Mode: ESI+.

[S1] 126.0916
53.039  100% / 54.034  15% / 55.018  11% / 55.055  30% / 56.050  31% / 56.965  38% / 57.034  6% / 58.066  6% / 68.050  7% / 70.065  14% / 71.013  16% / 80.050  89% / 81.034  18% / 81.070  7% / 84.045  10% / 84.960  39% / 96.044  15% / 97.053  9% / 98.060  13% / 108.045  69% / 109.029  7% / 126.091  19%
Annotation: The ion is C7H12NO+. (p = 0.95). Elutes at 2.9 min.
Peaks: 53.039: C4H5+ (loss of C3H7NO); 54.034: C3H4N+ (loss of C4H8O); 55.018: C3H3O+ (loss of C4H9N); 55.055: C4H7+ (loss of C3H5NO); 56.050: C3H6N+ (loss of C4H6O); 57.034: C3H5O+ (loss of C4H7N); 58.066: C3H8N+ (loss of C4H4O); 68.050: C4H6N+ (loss of C3H6O); 70.065: C4H8N+ (loss of C3H4O); 80.050: C5H6N+ (loss of C2H6O); 81.034: C5H5O+ (loss of C2H7N); 81.070: C6H9+ (loss of CH3NO); 84.045: C4H6NO+ (loss of C3H6); 96.044: C5H6NO+ (loss of C2H6); 98.060: C5H8NO+ (loss of C2H4); 126.091: precursor

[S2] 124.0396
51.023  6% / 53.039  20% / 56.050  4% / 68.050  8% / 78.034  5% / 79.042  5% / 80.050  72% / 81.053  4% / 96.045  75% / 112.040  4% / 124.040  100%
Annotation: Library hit: nicotinic acid; C6H5NO2; [M+H]+; O=C(O)c1cccnc1. Could also be Isonicotinic acid (O=C(O)c1ccncc1). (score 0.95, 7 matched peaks). Elutes at 2.9 min.
Peaks: 53.039: C4H5+ (loss of C2HNO2); 68.050: C4H6N+ (loss of C2O2); 78.034: C5H4N+ (loss of CH2O2); 80.050: C5H6N+ (loss of CO2); 96.045: C5H6NO+ (loss of CO); 124.040: precursor

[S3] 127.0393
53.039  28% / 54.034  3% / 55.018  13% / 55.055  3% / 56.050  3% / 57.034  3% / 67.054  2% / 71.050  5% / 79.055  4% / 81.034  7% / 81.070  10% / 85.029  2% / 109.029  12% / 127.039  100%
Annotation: The ion is C6H7O3+. (p = 1.00). Elutes at 2.9 min.
Peaks: 53.039: C4H5+ (loss of C2H2O3); 55.018: C3H3O+ (loss of C3H4O2); 55.055: C4H7+ (loss of C2O3); 57.034: C3H5O+ (loss of C3H2O2); 71.050: C4H7O+ (loss of C2O2); 81.034: C5H5O+ (loss of CH2O2); 85.029: C4H5O2+ (loss of C2H2O); 109.029: C6H5O2+ (loss of H2O); 127.039: precursor

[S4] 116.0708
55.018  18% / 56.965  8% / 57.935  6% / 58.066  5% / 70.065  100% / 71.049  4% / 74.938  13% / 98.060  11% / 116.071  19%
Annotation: C5H10NO2+; most likely C5H9NO2 as [M+H]+. No structure assigned. (p = 0.91). Elutes at 2.8 min.
Possible structures for C5H9NO2 [M+H]+ (probability): Proline, O=C(O)C1CCCN1 23%; 4-iminopentanoic acid, CC(=N)CCC(=O)O 6%; something else 71%
Peaks: 55.018: C3H3O+ (loss of C2H7NO); 58.066: C3H8N+ (loss of C2H2O2); 70.065: C4H8N+ (loss of CH2O2); 71.049: C4H7O+ (loss of CH3NO); 98.060: C5H8NO+ (loss of H2O); 116.071: precursor

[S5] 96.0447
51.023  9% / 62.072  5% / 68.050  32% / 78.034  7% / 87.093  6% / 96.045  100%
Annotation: The ion is C5H6NO+. May be an in-source fragment. (p = 1.00). Elutes at 2.9 min.
Peaks: 51.023: C4H3+ (loss of CH3NO); 68.050: C4H6N+ (loss of CO); 78.034: C5H4N+ (loss of H2O); 96.045: precursor

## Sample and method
Acquired on: Orbitrap Fusion Lumos
Preparation in this study: Orbitrap Fusion Lumos LC-MS/MS of authentic standards for comparison with mushroom extract.
Study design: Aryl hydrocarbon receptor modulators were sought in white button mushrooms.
Material: 6-methylisoquinoline
Run type: standard
Title: Isolation and Identification of Aryl Hydrocarbon Receptor Modulators in White Button Mushrooms (Agaricus bisporus)
Tags: AHR receptor, White botton mushroom, mass spectrometry
Repository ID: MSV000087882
